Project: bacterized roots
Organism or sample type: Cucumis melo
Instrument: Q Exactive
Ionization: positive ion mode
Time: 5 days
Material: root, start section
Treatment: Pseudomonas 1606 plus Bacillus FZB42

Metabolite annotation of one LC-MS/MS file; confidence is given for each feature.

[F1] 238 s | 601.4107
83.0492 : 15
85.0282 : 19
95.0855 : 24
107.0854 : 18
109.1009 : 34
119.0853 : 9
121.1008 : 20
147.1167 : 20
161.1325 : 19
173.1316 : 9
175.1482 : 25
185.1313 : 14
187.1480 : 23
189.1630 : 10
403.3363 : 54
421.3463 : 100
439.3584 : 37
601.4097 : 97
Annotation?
Ion formula C36H57O7+; adduct and structure open.
Peak formulas, by exact mass: 83.0492 C5H7O+; 85.0282 C4H5O2+; 95.0855 C7H11+; 107.0854 C8H11+; 109.1009 C8H13+; 119.0853 C9H11+; 147.1167 C11H15+; 161.1325 C12H17+; 173.1316 C13H17+; 175.1482 C13H19+; 187.1480 C14H19+; 189.1630 C14H21+; 403.3363 C30H43+; 421.3463 C30H45O+; 439.3584 C30H47O2+; 601.4097 C36H57O7+ precursor

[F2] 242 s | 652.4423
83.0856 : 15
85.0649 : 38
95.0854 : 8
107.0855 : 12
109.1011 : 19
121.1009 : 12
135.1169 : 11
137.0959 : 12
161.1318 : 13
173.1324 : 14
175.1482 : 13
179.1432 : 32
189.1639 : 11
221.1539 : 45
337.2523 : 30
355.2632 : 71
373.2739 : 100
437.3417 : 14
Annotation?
C36H62NO9+; most likely C36H58O9 as [M+NH4]+. No structure assigned.
Peak formulas, by exact mass: 83.0856 C6H11+; 85.0649 C5H9O+; 95.0854 C7H11+; 107.0855 C8H11+; 109.1011 C8H13+; 135.1169 C10H15+; 137.0959 C9H13O+; 161.1318 C12H17+; 173.1324 C13H17+; 175.1482 C13H19+; 179.1432 C12H19O+; 189.1639 C14H21+; 221.1539 C14H21O2+; 337.2523 C24H33O+; 355.2632 C24H35O2+; 373.2739 C24H37O3+
Candidates for C36H58O9 [M+NH4]+, with the chance of each: 0.11 C=C(C)C=CCC(C)(O)C1CCC2(C)C1C(OC1OC(CO)C(O)C(O)C1O)CC1C(C)(CCC(=O)O)C(C(=C)C)CCC12C; 0.89 something else

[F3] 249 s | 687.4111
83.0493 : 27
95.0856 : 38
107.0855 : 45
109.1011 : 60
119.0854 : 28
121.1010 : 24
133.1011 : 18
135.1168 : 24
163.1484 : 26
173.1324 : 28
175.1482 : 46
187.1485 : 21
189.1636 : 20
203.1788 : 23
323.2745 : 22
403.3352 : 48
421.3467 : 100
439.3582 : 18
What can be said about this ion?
Ion formula C39H59O10+; adduct and structure open.
Peak formulas, by exact mass: 83.0493 C5H7O+; 95.0856 C7H11+; 107.0855 C8H11+; 109.1011 C8H13+; 119.0854 C9H11+; 133.1011 C10H13+; 135.1168 C10H15+; 163.1484 C12H19+; 173.1324 C13H17+; 175.1482 C13H19+; 187.1485 C14H19+; 189.1636 C14H21+; 203.1788 C15H23+; 323.2745 C24H35+; 403.3352 C30H43+; 421.3467 C30H45O+; 439.3582 C30H47O2+

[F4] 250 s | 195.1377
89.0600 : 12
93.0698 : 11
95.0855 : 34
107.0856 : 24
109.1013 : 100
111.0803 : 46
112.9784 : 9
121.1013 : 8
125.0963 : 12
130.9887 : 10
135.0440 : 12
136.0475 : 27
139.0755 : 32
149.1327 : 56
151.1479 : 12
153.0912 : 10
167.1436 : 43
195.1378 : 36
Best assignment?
Ion formula C12H19O2+; adduct and structure open.
Peak formulas, by exact mass: 93.0698 C7H9+; 95.0855 C7H11+; 107.0856 C8H11+ loss of C4H8O2; 109.1013 C8H13+ loss of C4H6O2; 111.0803 C7H11O+ loss of C5H8O; 125.0963 C8H13O+ loss of C4H6O; 139.0755 C8H11O2+ loss of C4H8; 149.1327 C11H17+ loss of CH2O2; 151.1479 C11H19+ loss of CO2; 153.0912 C9H13O2+ loss of C3H6; 167.1436 C11H19O+ loss of CO; 195.1378 C12H19O2+ precursor

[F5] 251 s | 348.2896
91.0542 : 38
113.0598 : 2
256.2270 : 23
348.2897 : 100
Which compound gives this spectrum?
Ion formula C22H38NO2+; adduct and structure open.
Peak formulas, by exact mass: 91.0542 C7H7+; 113.0598 C6H9O2+; 256.2270 C15H30NO2+ loss of C7H8; 348.2897 C22H38NO2+ precursor

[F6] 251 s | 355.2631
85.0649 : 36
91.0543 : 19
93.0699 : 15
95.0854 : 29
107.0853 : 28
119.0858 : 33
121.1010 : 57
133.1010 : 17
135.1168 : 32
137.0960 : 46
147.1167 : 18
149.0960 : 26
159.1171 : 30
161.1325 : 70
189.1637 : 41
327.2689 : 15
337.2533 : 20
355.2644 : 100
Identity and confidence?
Ion formula C24H35O2+; adduct and structure open. Likely class: Steroids and steroid derivatives.
Peak formulas, by exact mass: 85.0649 C5H9O+; 91.0543 C7H7+; 93.0699 C7H9+; 95.0854 C7H11+; 107.0853 C8H11+; 119.0858 C9H11+; 133.1010 C10H13+; 135.1168 C10H15+; 137.0960 C9H13O+; 147.1167 C11H15+; 149.0960 C10H13O+; 159.1171 C12H15+; 161.1325 C12H17+; 189.1637 C14H21+; 327.2689 C23H35O+ loss of CO; 337.2533 C24H33O+ loss of H2O; 355.2644 C24H35O2+ precursor

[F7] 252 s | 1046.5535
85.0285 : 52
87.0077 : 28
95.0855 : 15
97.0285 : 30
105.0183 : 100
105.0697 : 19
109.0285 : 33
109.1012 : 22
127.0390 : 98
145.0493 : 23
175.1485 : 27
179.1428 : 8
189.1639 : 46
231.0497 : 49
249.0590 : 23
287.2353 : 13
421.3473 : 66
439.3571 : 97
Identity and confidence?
C51H84NO21+; most likely C51H80O21 as [M+NH4]+. No structure assigned.
Peak formulas, by exact mass: 85.0285 C4H5O2+; 87.0077 C3H3O3+; 95.0855 C7H11+; 97.0285 C5H5O2+; 105.0183 C3H5O4+; 105.0697 C8H9+; 109.0285 C6H5O2+; 109.1012 C8H13+; 127.0390 C6H7O3+; 145.0493 C6H9O4+; 175.1485 C13H19+; 179.1428 C12H19O+; 189.1639 C14H21+; 231.0497 C9H11O7+; 421.3473 C30H45O+; 439.3571 C30H47O2+

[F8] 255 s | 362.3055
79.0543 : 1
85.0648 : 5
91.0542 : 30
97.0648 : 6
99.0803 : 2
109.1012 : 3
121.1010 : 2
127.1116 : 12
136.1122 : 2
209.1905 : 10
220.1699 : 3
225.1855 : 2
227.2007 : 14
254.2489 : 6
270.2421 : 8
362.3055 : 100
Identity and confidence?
Ion formula C23H40NO2+; adduct and structure open. Likely class: Benzene and substituted derivatives.
Peak formulas, by exact mass: 79.0543 C6H7+; 85.0648 C5H9O+; 91.0542 C7H7+; 97.0648 C6H9O+; 99.0803 C6H11O+; 109.1012 C8H13+; 127.1116 C8H15O+; 136.1122 C9H14N+; 209.1905 C14H25O+; 220.1699 C14H22NO+; 225.1855 C14H25O2+; 227.2007 C14H27O2+; 254.2489 C16H32NO+; 270.2421 C16H32NO2+ loss of C7H8; 362.3055 C23H40NO2+ precursor

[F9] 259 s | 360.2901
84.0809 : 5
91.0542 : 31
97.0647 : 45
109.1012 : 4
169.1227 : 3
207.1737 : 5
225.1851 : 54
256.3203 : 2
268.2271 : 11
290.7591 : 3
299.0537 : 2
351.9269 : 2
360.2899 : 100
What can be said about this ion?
Ion formula C23H38NO2+; adduct and structure open. Likely class: Benzene and substituted derivatives.
Peak formulas, by exact mass: 84.0809 C5H10N+; 91.0542 C7H7+; 97.0647 C6H9O+; 109.1012 C8H13+; 169.1227 C10H17O2+; 207.1737 C14H23O+; 225.1851 C14H25O2+; 268.2271 C16H30NO2+ loss of C7H8; 360.2899 C23H38NO2+ precursor

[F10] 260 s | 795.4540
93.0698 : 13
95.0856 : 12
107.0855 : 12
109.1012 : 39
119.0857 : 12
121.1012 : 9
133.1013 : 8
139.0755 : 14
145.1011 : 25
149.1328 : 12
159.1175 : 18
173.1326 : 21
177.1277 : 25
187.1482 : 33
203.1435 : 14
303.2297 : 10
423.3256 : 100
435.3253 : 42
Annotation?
Ion formula C42H67O14+; adduct and structure open.
Peak formulas, by exact mass: 93.0698 C7H9+; 95.0856 C7H11+; 107.0855 C8H11+; 109.1012 C8H13+; 119.0857 C9H11+; 133.1013 C10H13+; 139.0755 C8H11O2+; 145.1011 C11H13+; 149.1328 C11H17+; 159.1175 C12H15+; 173.1326 C13H17+; 177.1277 C12H17O+; 187.1482 C14H19+; 203.1435 C14H19O+; 423.3256 C29H43O2+; 435.3253 C30H43O2+

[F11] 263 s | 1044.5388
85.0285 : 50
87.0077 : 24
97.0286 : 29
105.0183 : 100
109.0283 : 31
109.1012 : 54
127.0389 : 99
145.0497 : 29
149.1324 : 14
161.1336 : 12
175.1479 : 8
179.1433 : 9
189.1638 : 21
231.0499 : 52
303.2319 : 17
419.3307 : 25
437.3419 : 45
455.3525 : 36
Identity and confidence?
C51H82NO21+; most likely C51H78O21 as [M+NH4]+. No structure assigned.
Peak formulas, by exact mass: 85.0285 C4H5O2+; 87.0077 C3H3O3+; 97.0286 C5H5O2+; 105.0183 C3H5O4+; 109.0283 C6H5O2+; 109.1012 C8H13+; 127.0389 C6H7O3+; 145.0497 C6H9O4+; 149.1324 C11H17+; 175.1479 C13H19+; 179.1433 C12H19O+; 189.1638 C14H21+; 231.0499 C9H11O7+; 303.2319 C20H31O2+; 419.3307 C30H43O+; 437.3419 C30H45O2+; 455.3525 C30H47O3+

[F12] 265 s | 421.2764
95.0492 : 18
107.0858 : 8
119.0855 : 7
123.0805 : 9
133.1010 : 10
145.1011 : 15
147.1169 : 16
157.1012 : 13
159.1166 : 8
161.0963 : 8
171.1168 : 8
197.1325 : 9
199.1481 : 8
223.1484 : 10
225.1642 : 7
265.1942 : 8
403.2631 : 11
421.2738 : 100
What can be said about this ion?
Ion formula C28H37O3+; adduct and structure open.
Peak formulas, by exact mass: 95.0492 C6H7O+; 107.0858 C8H11+; 119.0855 C9H11+; 123.0805 C8H11O+; 133.1010 C10H13+; 145.1011 C11H13+; 147.1169 C11H15+; 157.1012 C12H13+; 159.1166 C12H15+; 161.0963 C11H13O+; 171.1168 C13H15+; 197.1325 C15H17+; 199.1481 C15H19+; 223.1484 C17H19+; 225.1642 C17H21+; 265.1942 C20H25+; 403.2631 C28H35O2+ loss of H2O; 421.2738 C28H37O3+ precursor

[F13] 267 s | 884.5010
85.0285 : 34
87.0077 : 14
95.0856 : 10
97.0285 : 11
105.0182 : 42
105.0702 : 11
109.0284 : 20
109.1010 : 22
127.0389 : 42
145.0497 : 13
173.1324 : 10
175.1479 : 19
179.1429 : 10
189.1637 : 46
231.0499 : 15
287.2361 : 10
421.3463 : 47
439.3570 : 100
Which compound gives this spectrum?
C45H74NO16+; most likely C45H70O16 as [M+NH4]+. No structure assigned.
Peak formulas, by exact mass: 85.0285 C4H5O2+; 87.0077 C3H3O3+; 95.0856 C7H11+; 97.0285 C5H5O2+; 105.0182 C3H5O4+; 105.0702 C8H9+; 109.0284 C6H5O2+; 109.1010 C8H13+; 127.0389 C6H7O3+; 145.0497 C6H9O4+; 173.1324 C13H17+; 175.1479 C13H19+; 179.1429 C12H19O+; 189.1637 C14H21+; 231.0499 C9H11O7+; 287.2361 C20H31O+; 421.3463 C30H45O+; 439.3570 C30H47O2+

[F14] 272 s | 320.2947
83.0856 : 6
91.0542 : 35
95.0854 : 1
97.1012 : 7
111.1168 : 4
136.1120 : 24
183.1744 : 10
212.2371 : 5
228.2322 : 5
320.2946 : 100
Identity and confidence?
C21H38NO+; most likely C21H38NO as [M]+. No structure assigned. Likely class: Benzene and substituted derivatives.
Peak formulas, by exact mass: 83.0856 C6H11+; 91.0542 C7H7+; 97.1012 C7H13+; 111.1168 C8H15+; 136.1120 C9H14N+; 183.1744 C12H23O+; 212.2371 C14H30N+; 228.2322 C14H30NO+ loss of C7H8; 320.2946 C21H38NO+ precursor

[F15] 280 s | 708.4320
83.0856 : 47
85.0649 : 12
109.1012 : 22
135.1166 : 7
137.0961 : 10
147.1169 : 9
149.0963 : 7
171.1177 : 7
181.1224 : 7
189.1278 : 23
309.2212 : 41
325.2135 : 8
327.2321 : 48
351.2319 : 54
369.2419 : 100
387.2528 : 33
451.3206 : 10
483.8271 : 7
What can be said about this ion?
C38H62NO11+; most likely C38H58O11 as [M+NH4]+. No structure assigned. Likely class: Steroids and steroid derivatives.
Peak formulas, by exact mass: 83.0856 C6H11+; 85.0649 C5H9O+; 109.1012 C8H13+; 135.1166 C10H15+; 137.0961 C9H13O+; 147.1169 C11H15+; 149.0963 C10H13O+; 171.1177 C13H15+; 181.1224 C11H17O2+; 189.1278 C13H17O+; 309.2212 C22H29O+; 327.2321 C22H31O2+; 351.2319 C24H31O2+; 369.2419 C24H33O3+; 387.2528 C24H35O4+; 451.3206 C30H43O3+

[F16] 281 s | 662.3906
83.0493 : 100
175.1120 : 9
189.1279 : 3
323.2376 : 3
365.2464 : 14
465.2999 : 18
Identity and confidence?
C36H56NO10+; most likely C36H52O10 as [M+NH4]+. No structure assigned.
Peak formulas, by exact mass: 83.0493 C5H7O+; 175.1120 C12H15O+; 365.2464 C25H33O2+; 465.2999 C30H41O4+

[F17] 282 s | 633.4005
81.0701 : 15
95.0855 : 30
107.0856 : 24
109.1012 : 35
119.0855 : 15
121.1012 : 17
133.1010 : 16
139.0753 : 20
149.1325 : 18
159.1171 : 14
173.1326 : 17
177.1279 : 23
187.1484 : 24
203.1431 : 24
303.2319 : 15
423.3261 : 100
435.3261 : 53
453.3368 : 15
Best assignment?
Ion formula C36H57O9+; adduct and structure open.
Peak formulas, by exact mass: 81.0701 C6H9+; 95.0855 C7H11+; 107.0856 C8H11+; 109.1012 C8H13+; 119.0855 C9H11+; 133.1010 C10H13+; 139.0753 C8H11O2+; 149.1325 C11H17+; 159.1171 C12H15+; 173.1326 C13H17+; 177.1279 C12H17O+; 187.1484 C14H19+; 203.1431 C14H19O+; 303.2319 C20H31O2+; 423.3261 C29H43O2+; 435.3261 C30H43O2+; 453.3368 C30H45O3+

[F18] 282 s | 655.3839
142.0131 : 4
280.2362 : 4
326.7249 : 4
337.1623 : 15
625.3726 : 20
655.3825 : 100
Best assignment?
Ion formula C36H56NaO9+; adduct and structure open. This ion alone may not settle the call.
Peak formulas, by exact mass: 337.1623 C16H26NaO6+; 625.3726 C35H54NaO8+ loss of CH2O; 655.3825 C36H56NaO9+ precursor

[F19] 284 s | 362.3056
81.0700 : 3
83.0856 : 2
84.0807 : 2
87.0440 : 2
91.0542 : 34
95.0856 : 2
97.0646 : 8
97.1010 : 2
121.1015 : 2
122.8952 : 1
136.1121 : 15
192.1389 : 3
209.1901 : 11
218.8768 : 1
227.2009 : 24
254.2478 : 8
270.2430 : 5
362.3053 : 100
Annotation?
Ion formula C23H40NO2+; adduct and structure open. Likely class: Benzene and substituted derivatives.
Peak formulas, by exact mass: 81.0700 C6H9+; 83.0856 C6H11+; 84.0807 C5H10N+; 87.0440 C4H7O2+; 91.0542 C7H7+; 95.0856 C7H11+; 97.0646 C6H9O+; 97.1010 C7H13+; 136.1121 C9H14N+; 192.1389 C12H18NO+; 209.1901 C14H25O+; 227.2009 C14H27O2+; 254.2478 C16H32NO+; 270.2430 C16H32NO2+ loss of C7H8; 362.3053 C23H40NO2+ precursor

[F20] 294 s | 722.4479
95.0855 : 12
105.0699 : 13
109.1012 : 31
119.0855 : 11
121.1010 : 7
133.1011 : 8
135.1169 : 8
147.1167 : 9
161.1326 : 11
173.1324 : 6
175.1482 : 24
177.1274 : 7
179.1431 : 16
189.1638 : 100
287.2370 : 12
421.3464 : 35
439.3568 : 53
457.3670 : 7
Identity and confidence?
C39H64NO11+; most likely C39H60O11 as [M+NH4]+. No structure assigned.
Peak formulas, by exact mass: 95.0855 C7H11+; 105.0699 C8H9+; 109.1012 C8H13+; 119.0855 C9H11+; 133.1011 C10H13+; 135.1169 C10H15+; 147.1167 C11H15+; 161.1326 C12H17+; 173.1324 C13H17+; 175.1482 C13H19+; 177.1274 C12H17O+; 179.1431 C12H19O+; 189.1638 C14H21+; 287.2370 C20H31O+; 421.3464 C30H45O+; 439.3568 C30H47O2+; 457.3670 C30H49O3+

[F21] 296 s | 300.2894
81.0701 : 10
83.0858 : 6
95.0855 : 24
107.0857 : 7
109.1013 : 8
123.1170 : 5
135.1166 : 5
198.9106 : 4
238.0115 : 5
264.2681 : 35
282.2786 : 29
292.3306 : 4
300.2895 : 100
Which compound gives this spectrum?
Ion formula C18H38NO2+; adduct and structure open.
Peak formulas, by exact mass: 81.0701 C6H9+; 83.0858 C6H11+; 95.0855 C7H11+; 107.0857 C8H11+; 109.1013 C8H13+; 123.1170 C9H15+; 135.1166 C10H15+; 264.2681 C18H34N+ loss of 2 H2O; 282.2786 C18H36NO+ loss of H2O; 300.2895 C18H38NO2+ precursor

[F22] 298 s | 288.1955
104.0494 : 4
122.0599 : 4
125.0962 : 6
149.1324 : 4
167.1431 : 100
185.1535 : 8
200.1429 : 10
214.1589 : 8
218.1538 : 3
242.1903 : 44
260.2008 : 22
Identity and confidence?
Ion formula C18H26NO2+; adduct and structure open.
Peak formulas, by exact mass: 125.0962 C8H13O+; 149.1324 C11H17+; 167.1431 C11H19O+; 185.1535 C11H21O2+; 200.1429 C14H18N+ loss of C4H8O2; 214.1589 C15H20N+ loss of C3H6O2; 242.1903 C17H24N+ loss of CH2O2; 260.2008 C17H26NO+ loss of CO

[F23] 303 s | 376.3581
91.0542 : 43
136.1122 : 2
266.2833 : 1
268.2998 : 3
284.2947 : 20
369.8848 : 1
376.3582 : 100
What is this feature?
C25H46NO+; most likely C25H46NO as [M]+. No structure assigned. Likely class: Benzene and substituted derivatives.
Peak formulas, by exact mass: 91.0542 C7H7+; 268.2998 C18H38N+; 284.2947 C18H38NO+ loss of C7H8; 376.3582 C25H46NO+ precursor
Candidates for C25H46NO [M]+, with the chance of each: 0.46 benzyl-(2-hydroxyhexadecyl)-dimethylazanium, CCCCCCCCCCCCCCC(O)C[N+](C)(C)Cc1ccccc1; 0.54 something else

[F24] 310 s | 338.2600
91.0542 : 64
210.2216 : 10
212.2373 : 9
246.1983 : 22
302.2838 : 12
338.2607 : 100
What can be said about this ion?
Ion formula C21H37ClN+; adduct and structure open. Likely class: Benzene and substituted derivatives.
Peak formulas, by exact mass: 91.0542 C7H7+; 210.2216 C14H28N+; 212.2373 C14H30N+; 246.1983 C14H29ClN+ loss of C7H8; 302.2838 C21H36N+ loss of HCl; 338.2607 C21H37ClN+ precursor

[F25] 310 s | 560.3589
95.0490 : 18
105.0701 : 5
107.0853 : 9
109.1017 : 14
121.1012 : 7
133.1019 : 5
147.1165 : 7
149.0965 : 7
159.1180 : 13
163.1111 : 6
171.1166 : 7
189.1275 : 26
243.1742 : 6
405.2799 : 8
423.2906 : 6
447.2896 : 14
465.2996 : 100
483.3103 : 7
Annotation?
C32H50NO7+; most likely C32H46O7 as [M+NH4]+. No structure assigned. Likely class: Steroids and steroid derivatives.
Peak formulas, by exact mass: 95.0490 C6H7O+; 105.0701 C8H9+; 107.0853 C8H11+; 109.1017 C8H13+; 133.1019 C10H13+; 147.1165 C11H15+; 149.0965 C10H13O+; 163.1111 C11H15O+; 171.1166 C13H15+; 189.1275 C13H17O+; 243.1742 C17H23O+; 423.2906 C28H39O3+; 447.2896 C30H39O3+; 465.2996 C30H41O4+ loss of C2H9NO3; 483.3103 C30H43O5+ loss of C2H7NO2
Candidates for C32H46O7 [M+NH4]+, with the chance of each: 0.09 CC(=O)OC(C)(C)C=CC(=O)C(C)(O)C1C(O)CC2(C)C3CC=C4C(C=C(O)CC4(C)C)C3(C)C(=O)CC12C; 0.04 16-deoxycucurbitacin B, CC(=O)OC(C)(C)C=CC(=O)C(C)(O)C1CCC2(C)C3CC=C4C(CC(O)C(=O)C4(C)C)C3(C)C(=O)CC12C; 0.03 CC(=O)OC(C)(C)C=CC(=O)C(C)C1C(O)CC2(C)C3CC=C4C(CC(O)C(=O)C4(C)C)C3(C)C(=O)CC12C (in silico); 0.84 something else

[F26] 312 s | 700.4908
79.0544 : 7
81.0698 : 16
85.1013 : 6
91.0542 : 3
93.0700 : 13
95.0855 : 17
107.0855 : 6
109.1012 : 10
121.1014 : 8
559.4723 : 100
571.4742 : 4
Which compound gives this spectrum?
Level 3: PE 33:3 | C38H70NO8P | [M+H]+.
Peak formulas, by exact mass: 79.0544 C6H7+; 81.0698 C6H9+; 85.1013 C6H13+; 93.0700 C7H9+; 95.0855 C7H11+; 107.0855 C8H11+; 109.1012 C8H13+; 559.4723 C36H63O4+

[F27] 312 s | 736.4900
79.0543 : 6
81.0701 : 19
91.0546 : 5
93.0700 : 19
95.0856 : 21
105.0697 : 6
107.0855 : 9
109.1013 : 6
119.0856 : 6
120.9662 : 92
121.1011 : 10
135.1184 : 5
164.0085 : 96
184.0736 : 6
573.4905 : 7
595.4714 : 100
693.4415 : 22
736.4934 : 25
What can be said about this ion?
Ion formula C39H72NNaO8P+; adduct and structure open. Likely class: Glycerophospholipids.
Peak formulas, by exact mass: 79.0543 C6H7+; 81.0701 C6H9+; 91.0546 C7H7+; 93.0700 C7H9+; 95.0856 C7H11+; 105.0697 C8H9+; 107.0855 C8H11+; 109.1013 C8H13+; 119.0856 C9H11+; 164.0085 C2H8NNaO4P+; 736.4934 C39H72NNaO8P+ precursor

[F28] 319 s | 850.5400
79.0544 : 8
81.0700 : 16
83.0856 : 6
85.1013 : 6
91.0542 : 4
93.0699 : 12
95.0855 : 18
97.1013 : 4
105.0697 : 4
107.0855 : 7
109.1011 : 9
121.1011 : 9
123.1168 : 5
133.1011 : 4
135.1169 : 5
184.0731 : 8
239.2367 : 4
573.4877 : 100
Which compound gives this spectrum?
C43H81NO13P+; most likely C43H77O13P as [M+NH4]+. No structure assigned. Likely class: Glycerophospholipids.
Peak formulas, by exact mass: 79.0544 C6H7+; 81.0700 C6H9+; 83.0856 C6H11+; 85.1013 C6H13+; 91.0542 C7H7+; 93.0699 C7H9+; 95.0855 C7H11+; 97.1013 C7H13+; 107.0855 C8H11+; 109.1011 C8H13+; 123.1168 C9H15+; 133.1011 C10H13+; 135.1169 C10H15+; 184.0731 C5H15NO4P+; 573.4877 C37H65O4+

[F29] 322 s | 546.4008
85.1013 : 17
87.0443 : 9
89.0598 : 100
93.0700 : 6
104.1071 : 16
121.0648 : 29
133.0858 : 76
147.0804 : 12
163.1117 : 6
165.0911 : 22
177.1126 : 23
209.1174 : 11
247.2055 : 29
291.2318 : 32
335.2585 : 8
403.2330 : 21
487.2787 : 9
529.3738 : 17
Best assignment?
Ion formula C29H56NO8+; adduct and structure open. Likely class: Benzene and substituted derivatives.
Peak formulas, by exact mass: 85.1013 C6H13+; 87.0443 C4H7O2+; 93.0700 C7H9+; 121.0648 C8H9O+; 147.0804 C10H11O+; 163.1117 C11H15O+; 165.0911 C10H13O2+; 209.1174 C12H17O3+; 247.2055 C17H27O+; 291.2318 C19H31O2+; 403.2330 C20H35O8+; 529.3738 C29H53O8+ loss of NH3
